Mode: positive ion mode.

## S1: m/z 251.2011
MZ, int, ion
165.070, 3, 
152.061, 9, 
128.065, 2, 
126.928, 4, 
95.049, 7, C6H7O+ (loss of C10H20O)
94.076, 4, 
82.073, 5, 
79.054, 12, C6H7+ (loss of C10H20O2)
77.040, 23, 
68.057, 8, 
67.054, 100, C5H7+ (loss of C11H20O2)
66.046, 10, 
66.034, 7, 
56.058, 8, 
55.055, 25, C4H7+ (loss of C12H20O2)
53.039, 5, C4H5+ (loss of C12H22O2)
Call: The ion is C16H27O2+. It comes off at 1.4 min.

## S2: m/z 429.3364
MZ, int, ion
233.135, 23, 
223.146, 18, 
156.093, 17, C12H12+•
145.101, 20, C11H13+
143.083, 49, 
134.104, 24, 
131.087, 35, 
130.071, 20, 
123.115, 24, 
123.080, 18, C8H11O+
119.085, 57, C9H11+
107.083, 31, 
106.078, 17, C8H10+•
105.069, 17, C8H9+
104.057, 25, 
97.099, 25, 
95.085, 51, C7H11+
94.076, 21, 
93.069, 71, 
91.054, 47, C7H7+
85.065, 24, C5H9O+
81.070, 95, C6H9+
79.055, 100, C6H7+
77.038, 52, C6H5+
69.069, 36, C5H9+
67.055, 24, C5H7+
55.054, 30, C4H7+
55.019, 23, C3H3O+
Call: The ion is C28H45O3+. It comes off at 1.0 min.

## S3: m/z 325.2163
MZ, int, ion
227.107, 19, C15H15O2+ (loss of C7H14)
209.132, 30, C16H17+ (loss of C6H12O2)
183.117, 46, C14H15+ (loss of C8H14O2)
181.101, 23, C14H13+ (loss of C8H16O2)
169.101, 32, C13H13+ (loss of C9H16O2)
166.076, 32, 
155.085, 63, C12H11+ (loss of C10H18O2)
153.069, 28, C12H9+ (loss of C10H20O2)
145.101, 42, C11H13+ (loss of C11H16O2)
143.086, 60, C11H11+ (loss of C11H18O2)
142.077, 25, C11H10+•
141.070, 56, C11H9+ (loss of C11H20O2)
131.085, 65, C10H11+ (loss of C12H18O2)
130.077, 33, C10H10+•
129.070, 82, C10H9+ (loss of C12H20O2)
128.061, 25, C10H8+•
119.085, 59, C9H11+
117.069, 54, C9H9+
107.086, 30, C8H11+
105.070, 66, C8H9+
97.063, 23, 
95.084, 34, 
93.070, 21, C7H9+
91.054, 100, C7H7+
79.053, 58, C6H7+
67.054, 70, C5H7+
55.055, 92, C4H7+
55.019, 21, C3H3O+
Call: The ion is C22H29O2+. It comes off at 1.0 min.

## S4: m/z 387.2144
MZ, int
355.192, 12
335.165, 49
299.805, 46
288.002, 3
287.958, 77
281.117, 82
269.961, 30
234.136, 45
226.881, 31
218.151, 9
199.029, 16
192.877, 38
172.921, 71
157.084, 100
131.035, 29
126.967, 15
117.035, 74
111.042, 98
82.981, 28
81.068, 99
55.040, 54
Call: Not annotated. It comes off at 1.9 min.

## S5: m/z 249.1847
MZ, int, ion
165.065, 29, 
129.066, 20, 
118.919, 5, 
103.054, 8, C8H7+ (loss of C8H18O2)
92.059, 14, 
91.054, 17, C7H7+ (loss of C9H18O2)
79.053, 42, C6H7+ (loss of C10H18O2)
78.042, 9, 
77.038, 16, C6H5+ (loss of C10H20O2)
67.053, 33, 
65.036, 11, 
57.034, 12, C3H5O+ (loss of C13H20O)
55.054, 77, C4H7+ (loss of C12H18O2)
55.017, 16, C3H3O+ (loss of C13H22O)
53.039, 100, C4H5+ (loss of C12H20O2)
Call: The ion is C16H25O2+. It comes off at 1.8 min.

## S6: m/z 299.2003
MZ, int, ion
157.098, 12, 
156.094, 17, C12H12+•
152.060, 15, 
141.069, 45, C11H9+ (loss of C9H18O2)
136.075, 7, 
133.102, 7, C10H13+ (loss of C10H14O2)
129.070, 55, C10H9+ (loss of C10H18O2)
128.061, 67, C10H8+•
127.054, 22, C10H7+ (loss of C10H20O2)
120.087, 8, 
118.073, 9, 
117.069, 39, C9H9+ (loss of C11H18O2)
116.062, 13, C9H8+•
115.054, 23, C9H7+ (loss of C11H20O2)
106.071, 11, 
105.071, 14, 
104.060, 11, 
102.045, 9, 
91.054, 100, C7H7+
80.061, 8, 
79.054, 20, C6H7+
77.039, 73, C6H5+
67.054, 28, C5H7+
66.043, 7, 
65.039, 25, C5H5+
57.034, 7, C3H5O+
55.054, 19, C4H7+
53.039, 11, C4H5+
Call: The ion is C20H27O2+. It comes off at 0.9 min.

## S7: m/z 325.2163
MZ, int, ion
179.084, 14, 
167.085, 10, C13H11+ (loss of C9H18O2)
166.076, 10, 
165.068, 9, 
155.085, 18, C12H11+ (loss of C10H18O2)
154.077, 12, C12H10+•
153.069, 11, C12H9+ (loss of C10H20O2)
142.078, 14, C11H10+•
141.071, 21, 
131.084, 11, 
129.070, 37, C10H9+ (loss of C12H20O2)
128.062, 46, C10H8+•
117.069, 34, C9H9+
116.062, 7, 
115.054, 29, C9H7+
105.070, 21, C8H9+
93.069, 28, C7H9+
92.059, 8, 
91.054, 100, C7H7+
85.065, 9, C5H9O+
79.054, 34, C6H7+
78.042, 8, 
77.038, 35, C6H5+
71.050, 7, C4H7O+
67.055, 13, C5H7+
55.055, 8, C4H7+
53.039, 16, C4H5+
51.023, 7, C4H3+
Call: Likely formula C22H28O2 ([M+H]+, ion C22H29O2+). It comes off at 1.0 min.

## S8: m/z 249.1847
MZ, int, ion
196.967, 9, 
181.066, 8, 
167.087, 11, 
155.072, 12, 
118.047, 11, 
107.086, 20, C8H11+ (loss of C8H14O2)
105.069, 27, C8H9+ (loss of C8H16O2)
95.085, 34, C7H11+ (loss of C9H14O2)
95.050, 12, 
93.068, 33, 
93.033, 21, C6H5O+ (loss of C10H20O)
92.062, 14, C7H8+•
91.053, 27, 
83.050, 12, C5H7O+ (loss of C11H18O)
82.072, 16, 
81.071, 29, 
81.033, 63, C5H5O+ (loss of C11H20O)
80.058, 12, 
79.054, 47, C6H7+ (loss of C10H18O2)
77.038, 34, C6H5+ (loss of C10H20O2)
67.053, 61, C5H7+ (loss of C11H18O2)
60.082, 49, 
60.052, 15, 
57.069, 21, C4H9+ (loss of C12H16O2)
55.055, 37, C4H7+ (loss of C12H18O2)
55.018, 25, C3H3O+ (loss of C13H22O)
53.939, 11, 
53.039, 100, C4H5+ (loss of C12H20O2)
Call: The ion is C16H25O2+. It comes off at 1.8 min.

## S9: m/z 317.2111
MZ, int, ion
159.077, 11, 
158.096, 11, 
155.084, 22, 
154.069, 13, 
145.101, 15, C11H13+ (loss of C9H16O3)
142.077, 10, 
141.070, 14, C11H9+ (loss of C9H20O3)
129.068, 13, 
128.061, 23, C10H8+•
117.073, 18, 
116.060, 19, 
115.054, 21, C9H7+
105.070, 43, C8H9+
103.053, 24, C8H7+
93.070, 15, C7H9+
92.057, 31, 
91.054, 100, C7H7+
83.048, 12, 
81.069, 37, 
80.057, 11, 
79.054, 31, C6H7+
77.038, 13, C6H5+
72.081, 11, 
67.054, 15, C5H7+
65.038, 21, C5H5+
55.055, 65, C4H7+
55.018, 36, C3H3O+
51.023, 11, C4H3+
Call: The ion is C20H29O3+. It comes off at 1.0 min.
Chance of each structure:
- PGI2, CCCCCC(O)C=CC1C(O)CC2OC(=CCCCC(=O)O)CC21 as [M+H-2H2O]+ (0.04)
- 15-deoxy-PGJ2, CCCCCC=CC=C1C(=O)C=CC1CC=CCCCC(=O)O as [M+H]+ (0.04)
- Prostaglandin H2, CCCCCC(O)C=CC1C2CC(OO2)C1CC=CCCCC(=O)O as [M+H-2H2O]+ (0.03)
- other (0.89)

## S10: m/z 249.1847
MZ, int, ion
179.083, 7, 
178.076, 13, 
141.068, 4, 
133.100, 7, 
127.053, 11, 
116.057, 14, 
115.052, 5, 
108.088, 6, 
105.068, 12, 
97.066, 5, 
94.072, 5, 
93.069, 24, C7H9+ (loss of C9H16O2)
92.058, 21, 
91.054, 39, C7H7+ (loss of C9H18O2)
89.039, 9, C7H5+ (loss of C9H20O2)
81.069, 38, C6H9+ (loss of C10H16O2)
79.054, 56, C6H7+ (loss of C10H18O2)
78.046, 12, C6H6+•
77.039, 54, C6H5+ (loss of C10H20O2)
69.070, 8, C5H9+ (loss of C11H16O2)
67.054, 33, C5H7+ (loss of C11H18O2)
66.043, 9, 
65.039, 25, C5H5+ (loss of C11H20O2)
56.020, 11, 
55.054, 18, C4H7+ (loss of C12H18O2)
55.018, 100, C3H3O+ (loss of C13H22O)
53.038, 25, C4H5+ (loss of C12H20O2)
51.024, 25, C4H3+ (loss of C12H22O2)
Call: The ion is C16H25O2+. It comes off at 1.7 min.

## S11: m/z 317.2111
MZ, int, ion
214.956, 14, 
165.070, 14, C13H9+ (loss of C7H20O3)
141.070, 24, C11H9+ (loss of C9H20O3)
131.083, 20, 
129.070, 20, C10H9+ (loss of C10H20O3)
118.074, 9, 
118.063, 13, 
117.070, 14, C9H9+
115.054, 27, C9H7+
109.098, 10, 
107.083, 13, 
105.068, 19, 
95.084, 11, 
94.039, 14, 
93.069, 28, C7H9+
92.058, 11, 
91.054, 100, C7H7+
81.068, 37, 
80.062, 15, 
79.053, 27, C6H7+
77.039, 77, C6H5+
67.054, 30, C5H7+
65.039, 9, C5H5+
56.049, 14, 
55.933, 16, 
55.055, 62, C4H7+
55.018, 41, C3H3O+
51.022, 15, 
Call: The ion is C20H29O3+. It comes off at 1.4 min.
Chance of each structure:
- PGI2, CCCCCC(O)C=CC1C(O)CC2OC(=CCCCC(=O)O)CC21 as [M+H-2H2O]+ (0.09)
- 15-deoxy-PGJ2, CCCCCC=CC=C1C(=O)C=CC1CC=CCCCC(=O)O as [M+H]+ (0.07)
- other (0.84)

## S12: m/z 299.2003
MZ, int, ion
299.201, 87, C20H27O2+ precursor
281.187, 41, 
253.195, 63, C19H25+ (loss of CH2O2)
239.178, 56, C18H23+ (loss of C2H4O2)
228.142, 33, 
211.146, 57, 
200.150, 32, 
197.129, 31, 
185.096, 47, C13H13O+ (loss of C7H14O)
183.118, 56, C14H15+ (loss of C6H12O2)
169.099, 33, 
157.101, 43, C12H13+ (loss of C8H14O2)
153.072, 47, 
146.092, 33, 
145.101, 50, C11H13+ (loss of C9H14O2)
143.084, 43, C11H11+ (loss of C9H16O2)
142.070, 31, 
133.101, 58, C10H13+ (loss of C10H14O2)
129.070, 32, C10H9+ (loss of C10H18O2)
109.063, 31, 
105.070, 49, C8H9+ (loss of C12H18O2)
93.070, 50, C7H9+
91.054, 52, C7H7+
83.084, 52, 
81.069, 100, C6H9+
79.054, 84, C6H7+
71.085, 53, C5H11+
69.070, 67, C5H9+
Call: The ion is C20H27O2+. It comes off at 1.3 min.

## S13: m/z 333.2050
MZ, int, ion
251.979, 23, 
166.074, 19, 
157.099, 29, 
146.992, 18, 
131.079, 32, 
129.069, 38, C10H9+
128.062, 53, C10H8+•
122.110, 17, 
117.063, 26, 
115.054, 34, C9H7+
105.070, 70, C8H9+
103.054, 65, C8H7+
95.050, 31, C6H7O+
93.068, 30, 
91.054, 81, C7H7+
81.070, 92, C6H9+
79.054, 51, C6H7+
78.040, 23, 
77.039, 36, C6H5+
67.054, 40, C5H7+
57.070, 28, C4H9+
57.033, 42, C3H5O+
56.058, 28, 
55.935, 18, 
55.055, 100, C4H7+
55.019, 41, C3H3O+
54.985, 26, 
53.039, 70, C4H5+
Call: Likely formula C20H28O4 ([M+H]+, ion C20H29O4+). It comes off at 1.1 min.
Chance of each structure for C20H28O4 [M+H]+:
- C=CC(O)C#CC#CC(O)C=CCCCCCCCCOC(C)=O (0.13)
- C=CC(O)C#CC#CCCCCCCCC=CC(O)COC(C)=O (0.07)
- other (0.80)

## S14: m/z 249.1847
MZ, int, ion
232.899, 29, 
227.883, 24, 
202.838, 18, 
193.978, 24, 
193.099, 17, 
191.089, 22, 
164.960, 15, 
161.096, 42, C11H13O+ (loss of C5H12O)
151.110, 26, 
137.094, 17, 
125.087, 23, 
124.082, 21, 
123.080, 100, C8H11O+ (loss of C8H14O)
121.102, 27, 
111.078, 19, 
106.073, 18, 
96.053, 36, 
95.085, 88, C7H11+ (loss of C9H14O2)
93.071, 28, C7H9+ (loss of C9H16O2)
91.054, 53, C7H7+ (loss of C9H18O2)
83.086, 33, C6H11+ (loss of C10H14O2)
81.034, 79, C5H5O+ (loss of C11H20O)
79.055, 82, C6H7+ (loss of C10H18O2)
69.995, 19, 
55.054, 50, C4H7+ (loss of C12H18O2)
55.016, 31, 
54.041, 20, 
53.039, 21, C4H5+ (loss of C12H20O2)
Call: The ion is C16H25O2+. It comes off at 1.9 min.

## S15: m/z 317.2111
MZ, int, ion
188.083, 10, 
158.105, 13, 
157.100, 19, 
155.086, 11, 
153.068, 20, 
143.058, 9, 
142.077, 12, C11H10+•
129.073, 23, 
128.060, 24, 
125.107, 15, 
118.084, 12, 
115.053, 18, C9H7+
105.070, 20, C8H9+
105.034, 16, C7H5O+
93.068, 12, 
91.053, 60, 
84.052, 19, 
81.071, 29, C6H9+
79.054, 65, C6H7+
71.048, 14, C4H7O+
69.071, 11, C5H9+
68.048, 19, 
67.054, 25, C5H7+
56.049, 19, 
55.054, 45, C4H7+
55.019, 100, C3H3O+
53.040, 10, 
51.022, 12, C4H3+
Call: The ion is C20H29O3+. It comes off at 1.4 min.
Chance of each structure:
- PGI2, CCCCCC(O)C=CC1C(O)CC2OC(=CCCCC(=O)O)CC21 as [M+H-2H2O]+ (0.09)
- 15-deoxy-PGJ2, CCCCCC=CC=C1C(=O)C=CC1CC=CCCCC(=O)O as [M+H]+ (0.06)
- Prostaglandin H2, CCCCCC(O)C=CC1C2CC(OO2)C1CC=CCCCC(=O)O as [M+H-2H2O]+ (0.03)
- other (0.82)

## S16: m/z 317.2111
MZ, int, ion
179.085, 11, 
167.074, 12, 
155.083, 12, 
152.024, 14, 
130.077, 34, 
129.069, 14, C10H9+ (loss of C10H20O3)
127.054, 18, C10H7+ (loss of C10H22O3)
119.085, 23, C9H11+ (loss of C11H18O3)
115.054, 30, C9H7+
107.048, 11, 
105.069, 44, C8H9+
103.054, 13, C8H7+
95.085, 13, C7H11+
93.069, 46, C7H9+
92.057, 18, 
91.054, 100, C7H7+
85.064, 12, 
84.959, 16, 
81.071, 30, C6H9+
81.032, 11, 
79.054, 90, C6H7+
77.039, 62, C6H5+
71.014, 10, C3H3O2+
69.069, 15, 
67.055, 62, C5H7+
58.037, 14, 
55.054, 42, C4H7+
55.018, 69, C3H3O+
Call: The ion is C20H29O3+. It comes off at 1.5 min.
Chance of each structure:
- PGI2, CCCCCC(O)C=CC1C(O)CC2OC(=CCCCC(=O)O)CC21 as [M+H-2H2O]+ (0.09)
- Prostaglandin H2, CCCCCC(O)C=CC1C2CC(OO2)C1CC=CCCCC(=O)O as [M+H-2H2O]+ (0.04)
- 15-deoxy-PGJ2, CCCCCC=CC=C1C(=O)C=CC1CC=CCCCC(=O)O as [M+H]+ (0.03)
- other (0.84)

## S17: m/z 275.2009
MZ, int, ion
275.201, 14, C18H27O2+ precursor
229.195, 13, C17H25+ (loss of CH2O2)
215.180, 23, C16H23+ (loss of C2H4O2)
205.123, 16, C13H17O2+ (loss of C5H10)
201.126, 18, 
173.132, 31, C13H17+ (loss of C5H10O2)
161.134, 27, 
147.116, 24, C11H15+ (loss of C7H12O2)
147.080, 27, C10H11O+ (loss of C8H16O)
145.100, 21, C11H13+ (loss of C7H14O2)
141.068, 14, 
137.059, 27, C8H9O2+ (loss of C10H18)
133.102, 19, 
131.084, 31, 
129.069, 18, C10H9+ (loss of C8H18O2)
121.101, 18, C9H13+ (loss of C9H14O2)
119.087, 23, 
117.069, 13, C9H9+ (loss of C9H18O2)
111.044, 13, C6H7O2+ (loss of C12H20)
107.087, 16, 
105.069, 32, C8H9+ (loss of C10H18O2)
95.087, 32, 
93.069, 24, C7H9+ (loss of C11H18O2)
91.054, 100, C7H7+ (loss of C11H20O2)
85.029, 15, 
69.071, 17, 
67.054, 22, C5H7+
55.055, 19, C4H7+
Call: The ion is C18H27O2+. It comes off at 1.6 min.
Chance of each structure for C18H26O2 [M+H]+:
- Nandrolone, CC12CCC3C4CCC(=O)C=C4CCC3C1CCC2O (0.12)
- other (0.88)

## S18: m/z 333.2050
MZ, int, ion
215.123, 27, 
194.105, 26, 
168.076, 29, 
165.071, 32, 
160.087, 29, 
157.101, 47, C12H13+ (loss of C8H16O4)
154.077, 22, C12H10+•
145.101, 42, C11H13+ (loss of C9H16O4)
143.048, 31, C10H7O+ (loss of C10H22O3)
140.917, 33, 
133.979, 26, 
132.056, 28, C9H8O+•
129.072, 44, 
123.080, 30, C8H11O+
121.099, 29, 
121.062, 26, 
117.069, 52, 
105.069, 58, C8H9+
95.084, 30, 
93.070, 20, C7H9+
91.054, 100, C7H7+
81.070, 20, C6H9+
69.070, 28, C5H9+
67.054, 59, C5H7+
65.037, 24, 
57.070, 55, C4H9+
56.059, 46, 
55.054, 78, C4H7+
Call: The ion is C20H29O4+. It comes off at 1.4 min.

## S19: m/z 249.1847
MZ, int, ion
235.100, 35, 
204.907, 35, 
155.018, 43, 
149.136, 35, 
141.009, 42, 
138.064, 50, 
137.096, 64, C9H13O+ (loss of C7H12O)
137.059, 67, C8H9O2+ (loss of C8H16)
125.938, 52, 
123.080, 75, C8H11O+ (loss of C8H14O)
107.083, 55, 
106.065, 31, 
104.107, 34, 
97.063, 45, 
95.085, 100, C7H11+ (loss of C9H14O2)
95.049, 66, C6H7O+ (loss of C10H18O)
93.070, 91, C7H9+ (loss of C9H16O2)
91.054, 67, C7H7+ (loss of C9H18O2)
85.065, 46, C5H9O+ (loss of C11H16O)
82.072, 29, 
81.069, 36, 
81.034, 98, C5H5O+ (loss of C11H20O)
79.054, 33, C6H7+ (loss of C10H18O2)
69.034, 57, C4H5O+ (loss of C12H20O)
67.054, 100, C5H7+ (loss of C11H18O2)
55.054, 70, C4H7+ (loss of C12H18O2)
55.017, 34, C3H3O+ (loss of C13H22O)
53.039, 72, C4H5+ (loss of C12H20O2)
Call: The ion is C16H25O2+. It comes off at 1.8 min.

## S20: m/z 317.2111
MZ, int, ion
317.208, 22, C20H29O3+ precursor
302.222, 8, 
272.207, 9, 
271.204, 11, C19H27O+ (loss of CH2O2)
262.188, 17, 
261.185, 100, C17H25O2+ (loss of C3H4O)
253.193, 10, 
211.143, 8, 
189.131, 9, 
185.133, 7, C14H17+ (loss of C6H12O3)
173.132, 16, C13H17+ (loss of C7H12O3)
171.118, 12, 
169.100, 16, 
149.096, 14, C10H13O+ (loss of C10H16O2)
145.101, 12, C11H13+ (loss of C9H16O3)
137.058, 10, 
135.116, 13, C10H15+ (loss of C10H14O3)
135.079, 7, 
135.043, 8, C8H7O2+ (loss of C12H22O)
133.101, 11, C10H13+ (loss of C10H16O3)
121.101, 19, C9H13+ (loss of C11H16O3)
107.085, 23, C8H11+
105.070, 16, C8H9+
97.065, 13, C6H9O+
93.068, 17, 
83.048, 7, C5H7O+
79.054, 14, C6H7+
69.070, 38, C5H9+
Call: The ion is C20H29O3+. It comes off at 1.6 min.

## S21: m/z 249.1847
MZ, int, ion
206.894, 31, 
173.133, 20, C13H17+ (loss of C3H8O2)
167.106, 20, C10H15O2+ (loss of C6H10)
137.097, 30, C9H13O+ (loss of C7H12O)
137.059, 24, 
136.075, 17, 
134.031, 20, 
129.002, 16, 
123.080, 23, C8H11O+ (loss of C8H14O)
121.099, 23, 
109.064, 31, 
108.088, 16, 
107.084, 41, 
105.068, 17, 
99.030, 22, 
96.089, 19, 
95.085, 100, C7H11+ (loss of C9H14O2)
94.073, 15, 
93.070, 15, C7H9+ (loss of C9H16O2)
81.069, 66, C6H9+ (loss of C10H16O2)
81.034, 31, C5H5O+ (loss of C11H20O)
71.049, 14, C4H7O+ (loss of C12H18O)
68.984, 17, 
67.054, 74, C5H7+ (loss of C11H18O2)
57.069, 17, C4H9+ (loss of C12H16O2)
55.055, 50, C4H7+ (loss of C12H18O2)
55.017, 18, C3H3O+ (loss of C13H22O)
53.039, 59, C4H5+ (loss of C12H20O2)
Call: The ion is C16H25O2+. It comes off at 1.8 min.

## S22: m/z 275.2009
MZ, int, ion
131.082, 11, 
129.069, 17, C10H9+ (loss of C8H18O2)
128.061, 21, C10H8+•
120.973, 9, 
117.069, 39, C9H9+ (loss of C9H18O2)
115.054, 8, C9H7+ (loss of C9H20O2)
106.071, 6, 
105.069, 50, 
103.054, 6, C8H7+ (loss of C10H20O2)
91.054, 100, C7H7+ (loss of C11H20O2)
84.971, 4, 
83.013, 8, C4H3O2+ (loss of C14H24)
82.052, 11, 
81.033, 7, C5H5O+ (loss of C13H22O)
80.062, 12, 
79.054, 24, C6H7+ (loss of C12H20O2)
78.044, 3, 
77.037, 55, 
68.049, 7, 
67.055, 14, C5H7+
66.043, 5, 
65.039, 25, C5H5+
56.059, 3, 
55.934, 10, 
55.054, 41, C4H7+
55.018, 34, C3H3O+
53.038, 31, C4H5+
51.023, 7, C4H3+
Call: The ion is C18H27O2+. It comes off at 1.6 min.
Chance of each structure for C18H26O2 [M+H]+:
- Cinmethylin, Cc1ccccc1COC1CC2(C(C)C)CCC1(C)O2 (0.19)
- Nandrolone, CC12CCC3C4CCC(=O)C=C4CCC3C1CCC2O (0.06)
- other (0.75)

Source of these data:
Source: Tunicata
Mass spectrometer: 6545 Q-TOF LC/MS
Study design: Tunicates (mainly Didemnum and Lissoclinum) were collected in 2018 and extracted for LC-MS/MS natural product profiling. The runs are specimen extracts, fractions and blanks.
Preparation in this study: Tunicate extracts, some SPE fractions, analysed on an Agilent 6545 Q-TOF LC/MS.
Method: Agilent 6545 Q-TOF LC/MS
Material: tunicate
Data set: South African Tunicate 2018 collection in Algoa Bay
